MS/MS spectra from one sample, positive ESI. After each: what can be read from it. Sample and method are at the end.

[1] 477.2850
> 50 %:
367.227 [C24H31O3+]; 385.237 [C24H33O4+ loss of C3H8O3]; 459.274 [C27H39O6+ loss of H2O]; 477.286 [C27H41O7+ (precursor)]
20–50 %:
81.034 [C5H5O+]; 147.117 [C11H15+]; 165.127 [C11H17O+]; 189.112 [C9H17O4+]; 193.122 [C12H17O2+]; 267.159 [C15H23O4+]; 349.217 [C24H29O2+]; 403.248 [C24H35O5+ loss of C3H6O2]
5–20 %:
81.071 [C6H9+]; 83.086 [C6H11+]; 95.050 [C6H7O+]; 97.102 [C7H13+]; 105.070 [C8H9+]; 107.086 [C8H11+]; 121.101 [C9H13+]; 123.117 [C9H15+]; 125.096 [C8H13O+]; 133.101 [C10H13+]; 157.101 [C12H13+]; 175.112 [C12H15O+]; 227.127 [C12H19O4+]; 233.153 [C15H21O2+]; 273.149 [C17H21O3+]; 339.232 [C23H31O2+]
Interpretation: The ion is C27H41O7+. Estimated probability 0.99. RT = 7.4 min

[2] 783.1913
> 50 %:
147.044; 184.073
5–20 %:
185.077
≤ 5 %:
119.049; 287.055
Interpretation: No annotation. RT = 7.4 min

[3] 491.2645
> 50 %:
189.112 [C9H17O4+]; 219.138 [C14H19O2+]; 491.263 [C27H39O8+ (precursor)]
20–50 %:
125.096 [C8H13O+]; 227.128 [C12H19O4+]; 445.258 [C26H37O6+ loss of CH2O2]
5–20 %:
83.086 [C6H11+]; 97.102 [C7H13+]; 107.086 [C8H11+]; 135.081 [C9H11O+]; 153.091 [C9H13O2+]; 171.102 [C9H15O3+]; 173.132 [C13H17+]; 189.092 [C12H13O2+]; 191.143 [C13H19O+]; 193.122 [C12H17O2+]; 225.112 [C12H17O4+]; 247.132; 263.128 [C15H19O4+]; 353.210 [C23H29O3+]; 371.222 [C23H31O4+]; 381.207 [C24H29O4+]; 389.232 [C23H33O5+]; 399.216 [C24H31O5+ loss of C3H8O3]; 417.226 [C24H33O6+ loss of C3H6O2]; 447.277 [C26H39O6+ loss of CO2]; 463.270 [C26H39O7+ loss of CO]; 473.252 [C27H37O7+ loss of H2O]
Interpretation: Tentative composition C27H39O8+. Estimated probability 0.77. RT = 7.5 min

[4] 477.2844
> 50 %:
367.227 [C24H31O3+]; 385.237 [C24H33O4+ loss of C3H8O3]; 459.274 [C27H39O6+ loss of H2O]; 477.285 [C27H41O7+ (precursor)]
20–50 %:
189.112 [C9H17O4+]; 193.123 [C12H17O2+]; 403.248 [C24H35O5+ loss of C3H6O2]
5–20 %:
81.034 [C5H5O+]; 81.070 [C6H9+]; 83.086 [C6H11+]; 95.050 [C6H7O+]; 97.102 [C7H13+]; 107.086 [C8H11+]; 125.096 [C8H13O+]; 147.117 [C11H15+]; 165.128 [C11H17O+]; 175.112 [C12H15O+]; 211.133 [C12H19O3+]; 215.144 [C15H19O+]; 227.127 [C12H19O4+]; 233.154 [C15H21O2+]; 241.143 [C13H21O4+]; 267.159 [C15H23O4+]; 273.149 [C17H21O3+]; 339.233 [C23H31O2+]; 349.217 [C24H29O2+]; 357.242 [C23H33O3+]; 441.264 [C27H37O5+ loss of 2 H2O]
Interpretation: The ion is C27H41O7+. Estimated probability 0.99. RT = 7.4 min

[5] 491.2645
> 50 %:
189.112 [C9H17O4+]; 219.138 [C14H19O2+]; 491.264 [C27H39O8+ (precursor)]
20–50 %:
125.096 [C8H13O+]; 227.128 [C12H19O4+]; 445.259 [C26H37O6+ loss of CH2O2]
5–20 %:
83.086 [C6H11+]; 97.102 [C7H13+]; 107.086 [C8H11+]; 135.081 [C9H11O+]; 153.091 [C9H13O2+]; 161.096 [C11H13O+]; 171.102 [C9H15O3+]; 173.133 [C13H17+]; 189.092 [C12H13O2+]; 191.143 [C13H19O+]; 193.123 [C12H17O2+]; 225.112 [C12H17O4+]; 263.128 [C15H19O4+]; 353.211 [C23H29O3+]; 371.222 [C23H31O4+]; 381.206 [C24H29O4+]; 389.232 [C23H33O5+]; 399.217 [C24H31O5+ loss of C3H8O3]; 407.243 [C23H35O6+ loss of C4H4O2]; 447.274 [C26H39O6+ loss of CO2]; 463.270 [C26H39O7+ loss of CO]; 473.253 [C27H37O7+ loss of H2O]
Interpretation: Tentative composition C27H39O8+. Estimated probability 0.77. RT = 7.5 min

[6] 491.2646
> 50 %:
189.112 [C9H17O4+]; 219.138 [C14H19O2+]; 491.264 [C27H39O8+ (precursor)]
20–50 %:
125.096 [C8H13O+]; 227.128 [C12H19O4+]; 445.259 [C26H37O6+ loss of CH2O2]
5–20 %:
83.086 [C6H11+]; 97.102 [C7H13+]; 107.086 [C8H11+]; 135.081 [C9H11O+]; 153.091 [C9H13O2+]; 171.102 [C9H15O3+]; 173.132 [C13H17+]; 189.092 [C12H13O2+]; 191.143 [C13H19O+]; 193.123 [C12H17O2+]; 225.111 [C12H17O4+]; 263.128 [C15H19O4+]; 353.211 [C23H29O3+]; 371.222 [C23H31O4+]; 381.206 [C24H29O4+]; 389.232 [C23H33O5+]; 399.216 [C24H31O5+ loss of C3H8O3]; 407.243 [C23H35O6+ loss of C4H4O2]; 417.226 [C24H33O6+ loss of C3H6O2]; 447.274 [C26H39O6+ loss of CO2]; 463.269 [C26H39O7+ loss of CO]; 473.253 [C27H37O7+ loss of H2O]
Interpretation: Tentative composition C27H39O8+. Estimated probability 0.77. RT = 7.5 min

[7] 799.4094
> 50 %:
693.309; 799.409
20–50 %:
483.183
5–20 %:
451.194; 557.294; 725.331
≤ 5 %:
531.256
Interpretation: No annotation. RT = 7.5 min

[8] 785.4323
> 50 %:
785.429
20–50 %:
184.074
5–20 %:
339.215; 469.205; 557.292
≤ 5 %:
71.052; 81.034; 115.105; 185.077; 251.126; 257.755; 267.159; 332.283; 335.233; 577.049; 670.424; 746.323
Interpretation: No confident match or formula. RT = 7.5 min

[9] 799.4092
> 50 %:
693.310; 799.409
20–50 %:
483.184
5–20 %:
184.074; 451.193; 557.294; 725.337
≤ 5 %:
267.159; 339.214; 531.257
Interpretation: Unassigned. RT = 7.5 min

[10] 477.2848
> 50 %:
367.227 [C24H31O3+]; 385.238 [C24H33O4+ loss of C3H8O3]; 459.274 [C27H39O6+ loss of H2O]; 477.286 [C27H41O7+ (precursor)]
20–50 %:
125.096 [C8H13O+]; 147.117 [C11H15+]; 189.112 [C9H17O4+]; 193.123 [C12H17O2+]; 267.160 [C15H23O4+]; 273.149 [C17H21O3+]; 349.216 [C24H29O2+]; 403.248 [C24H35O5+ loss of C3H6O2]
5–20 %:
67.055 [C5H7+]; 81.034 [C5H5O+]; 81.071 [C6H9+]; 83.086 [C6H11+]; 95.050 [C6H7O+]; 97.102 [C7H13+]; 107.086 [C8H11+]; 109.102 [C8H13+]; 121.102 [C9H13+]; 165.127 [C11H17O+]; 175.112 [C12H15O+]; 227.128 [C12H19O4+]; 233.153 [C15H21O2+]; 339.232 [C23H31O2+]; 357.243 [C23H33O3+]; 441.264 [C27H37O5+ loss of 2 H2O]
Interpretation: The ion is C27H41O7+. Estimated probability 0.99. RT = 7.3 min

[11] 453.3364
> 50 %:
189.164 [C14H21+]; 201.164 [C15H21+]; 219.175 [C15H23O+]; 407.331 [C29H43O+ loss of CH2O2]; 453.337 [C30H45O3+ (precursor)]
20–50 %:
95.086 [C7H11+]; 119.086 [C9H11+]; 161.133 [C12H17+]; 175.148 [C13H19+]; 177.164 [C13H21+]; 187.148 [C14H19+]; 191.143 [C13H19O+]; 203.180 [C15H23+]; 205.159 [C14H21O+]; 213.164 [C16H21+]; 215.180 [C16H23+]; 235.169 [C15H23O2+]; 435.326 [C30H43O2+ loss of H2O]
5–20 %:
107.086 [C8H11+]; 109.101 [C8H13+]; 121.102 [C9H13+]; 133.101 [C10H13+]; 159.117 [C12H15+]; 173.133 [C13H17+]; 191.180 [C14H23+]; 217.159 [C15H21O+]; 261.185 [C17H25O2+]; 389.320 [C29H41+ loss of CH2O2 + H2O]
Interpretation: The ion is C30H45O3+. Class: Prenol lipids. Estimated probability 1.00. RT = 7.4 min

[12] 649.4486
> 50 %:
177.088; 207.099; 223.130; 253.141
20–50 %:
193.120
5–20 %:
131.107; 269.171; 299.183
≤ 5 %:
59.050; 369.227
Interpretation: Not annotated. RT = 7.4 min

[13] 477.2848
> 50 %:
209.117 [C12H17O3+]; 367.227 [C24H31O3+]; 385.238 [C24H33O4+ loss of C3H8O3]; 459.274 [C27H39O6+ loss of H2O]
20–50 %:
125.096 [C8H13O+]; 135.081 [C9H11O+]; 189.112 [C9H17O4+]; 273.149 [C17H21O3+]; 336.262; 349.216 [C24H29O2+]; 403.248 [C24H35O5+ loss of C3H6O2]; 477.285 [C27H41O7+ (precursor)]
5–20 %:
67.055 [C5H7+]; 81.070 [C6H9+]; 95.086 [C7H11+]; 97.102 [C7H13+]; 109.101 [C8H13+]; 147.117 [C11H15+]; 173.096 [C12H13O+]; 193.122 [C12H17O2+]; 215.143 [C15H19O+]; 227.126; 233.154 [C15H21O2+]; 241.143 [C13H21O4+]; 267.159 [C15H23O4+]; 339.232 [C23H31O2+]; 357.242 [C23H33O3+]; 441.264 [C27H37O5+ loss of 2 H2O]
Interpretation: The ion is C27H41O7+. Estimated probability 0.93. RT = 7.5 min

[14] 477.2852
> 50 %:
367.227 [C24H31O3+]; 385.237 [C24H33O4+ loss of C3H8O3]; 459.275 [C27H39O6+ loss of H2O]; 477.284 [C27H41O7+ (precursor)]
20–50 %:
125.096 [C8H13O+]; 189.112 [C9H17O4+]; 193.122 [C12H17O2+]; 267.160 [C15H23O4+]; 273.149 [C17H21O3+]; 349.217 [C24H29O2+]; 403.248 [C24H35O5+ loss of C3H6O2]
5–20 %:
67.055 [C5H7+]; 81.034 [C5H5O+]; 83.086 [C6H11+]; 93.070 [C7H9+]; 95.086 [C7H11+]; 97.102 [C7H13+]; 107.086 [C8H11+]; 119.086 [C9H11+]; 121.101 [C9H13+]; 135.081 [C9H11O+]; 147.117 [C11H15+]; 153.091 [C9H13O2+]; 227.127; 233.154 [C15H21O2+]; 339.233 [C23H31O2+]; 357.244 [C23H33O3+]; 441.263 [C27H37O5+ loss of 2 H2O]
Interpretation: The ion is C27H41O7+. Estimated probability 0.99. RT = 7.4 min

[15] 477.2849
> 50 %:
209.117 [C12H17O3+]
20–50 %:
135.081 [C9H11O+]; 385.237 [C24H33O4+ loss of C3H8O3]
5–20 %:
173.096 [C12H13O+]; 189.112 [C9H17O4+]; 336.261; 367.227 [C24H31O3+]; 403.248 [C24H35O5+ loss of C3H6O2]; 459.274 [C27H39O6+ loss of H2O]; 477.285 [C27H41O7+ (precursor)]
≤ 5 %:
125.096 [C8H13O+]; 233.154; 273.149; 309.206 [C18H29O4+]; 349.216
Interpretation: C27H41O7+; most likely C27H40O7 as [M+H]+. No structure assigned. Class: Benzene and substituted derivatives. Estimated probability 0.86. RT = 7.5 min.
Structure candidates for C27H40O7 [M+H]+, most likely first: 20% CCCCOCCOCC(O)COc1ccc(C(C)(C)c2ccc(OCC(O)CO)cc2)cc1; 80% something else

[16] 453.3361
> 50 %:
187.148 [C14H19+]; 189.164 [C14H21+]; 201.164 [C15H21+]; 219.174 [C15H23O+]; 407.331 [C29H43O+ loss of CH2O2]; 453.337 [C30H45O3+ (precursor)]
20–50 %:
95.086 [C7H11+]; 107.086 [C8H11+]; 119.086 [C9H11+]; 121.101 [C9H13+]; 159.117 [C12H15+]; 161.133 [C12H17+]; 175.148 [C13H19+]; 177.164 [C13H21+]; 191.143 [C13H19O+]; 191.180 [C14H23+]; 203.180 [C15H23+]; 205.159 [C14H21O+]; 213.164 [C16H21+]; 215.180 [C16H23+]; 217.159 [C15H21O+]; 235.169 [C15H23O2+]; 435.326 [C30H43O2+ loss of H2O]
5–20 %:
109.102 [C8H13+]; 133.101 [C10H13+]; 163.148 [C12H19+]; 261.185 [C17H25O2+]; 389.320 [C29H41+ loss of CH2O2 + H2O]
Interpretation: The ion is C30H45O3+. Class: Prenol lipids. Estimated probability 1.00. RT = 7.4 min

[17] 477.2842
> 50 %:
367.227 [C24H31O3+]; 385.238 [C24H33O4+ loss of C3H8O3]; 459.274 [C27H39O6+ loss of H2O]; 477.287 [C27H41O7+ (precursor)]
20–50 %:
125.096 [C8H13O+]; 189.113 [C9H17O4+]; 193.123 [C12H17O2+]; 273.149 [C17H21O3+]; 349.217 [C24H29O2+]; 403.249 [C24H35O5+ loss of C3H6O2]
5–20 %:
81.034 [C5H5O+]; 81.071 [C6H9+]; 83.086 [C6H11+]; 93.070 [C7H9+]; 95.050 [C6H7O+]; 97.102 [C7H13+]; 147.117 [C11H15+]; 153.091 [C9H13O2+]; 163.112 [C11H15O+]; 171.102 [C9H15O3+]; 215.143 [C15H19O+]; 227.128 [C12H19O4+]; 233.153 [C15H21O2+]; 241.144 [C13H21O4+]; 267.160 [C15H23O4+]; 339.232 [C23H31O2+]; 357.242 [C23H33O3+]; 441.264 [C27H37O5+ loss of 2 H2O]
Interpretation: The ion is C27H41O7+. Estimated probability 0.99. RT = 7.4 min

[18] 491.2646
> 50 %:
189.112 [C9H17O4+]; 219.138 [C14H19O2+]; 491.264 [C27H39O8+ (precursor)]
20–50 %:
125.096 [C8H13O+]; 227.128 [C12H19O4+]; 445.258 [C26H37O6+ loss of CH2O2]
5–20 %:
81.034 [C5H5O+]; 83.086 [C6H11+]; 97.102 [C7H13+]; 107.086 [C8H11+]; 135.081 [C9H11O+]; 153.091 [C9H13O2+]; 161.096 [C11H13O+]; 171.102 [C9H15O3+]; 173.133 [C13H17+]; 189.092 [C12H13O2+]; 191.143 [C13H19O+]; 193.123 [C12H17O2+]; 225.113 [C12H17O4+]; 263.128 [C15H19O4+]; 353.211 [C23H29O3+]; 371.221 [C23H31O4+]; 381.205 [C24H29O4+]; 389.232 [C23H33O5+]; 399.217 [C24H31O5+ loss of C3H8O3]; 447.275 [C26H39O6+ loss of CO2]; 463.269 [C26H39O7+ loss of CO]; 473.253 [C27H37O7+ loss of H2O]
Interpretation: Tentative composition C27H39O8+. Estimated probability 0.77. RT = 7.5 min

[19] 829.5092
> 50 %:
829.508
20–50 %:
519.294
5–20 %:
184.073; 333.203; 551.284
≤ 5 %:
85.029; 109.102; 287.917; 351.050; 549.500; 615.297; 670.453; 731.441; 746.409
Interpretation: No annotation. RT = 7.5 min

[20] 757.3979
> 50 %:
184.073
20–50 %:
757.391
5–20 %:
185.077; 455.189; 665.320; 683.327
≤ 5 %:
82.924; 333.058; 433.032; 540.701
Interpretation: No confident match or formula. RT = 7.3 min

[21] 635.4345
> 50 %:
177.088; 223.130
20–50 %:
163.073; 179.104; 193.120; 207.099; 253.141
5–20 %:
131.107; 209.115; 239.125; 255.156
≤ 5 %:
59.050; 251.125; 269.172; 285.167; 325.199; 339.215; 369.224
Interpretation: Not annotated. RT = 7.5 min

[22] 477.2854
> 50 %:
209.117 [C12H17O3+]; 367.227 [C24H31O3+]; 385.238 [C24H33O4+ loss of C3H8O3]; 459.274 [C27H39O6+ loss of H2O]; 477.285 [C27H41O7+ (precursor)]
20–50 %:
125.096 [C8H13O+]; 135.081 [C9H11O+]; 189.112 [C9H17O4+]; 193.122 [C12H17O2+]; 267.159 [C15H23O4+]; 349.216 [C24H29O2+]; 403.249 [C24H35O5+ loss of C3H6O2]
5–20 %:
67.055 [C5H7+]; 81.034 [C5H5O+]; 81.071 [C6H9+]; 83.086 [C6H11+]; 97.102 [C7H13+]; 107.086 [C8H11+]; 147.117 [C11H15+]; 173.097 [C12H13O+]; 175.112 [C12H15O+]; 215.144 [C15H19O+]; 227.126; 233.154 [C15H21O2+]; 273.148 [C17H21O3+]; 339.232 [C23H31O2+]; 357.243 [C23H33O3+]; 441.264 [C27H37O5+ loss of 2 H2O]
Interpretation: The ion is C27H41O7+. Estimated probability 0.99. RT = 7.5 min

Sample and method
Organism: Quercus velutina
Instrument: Orbitrap Fusion
Study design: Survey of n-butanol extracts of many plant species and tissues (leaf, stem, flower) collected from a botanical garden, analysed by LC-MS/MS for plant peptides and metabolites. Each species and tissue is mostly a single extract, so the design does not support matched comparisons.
Setting: botanical garden, adult live plants
Material: leaf
Title: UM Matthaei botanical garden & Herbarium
Tags: Plant peptides
MassIVE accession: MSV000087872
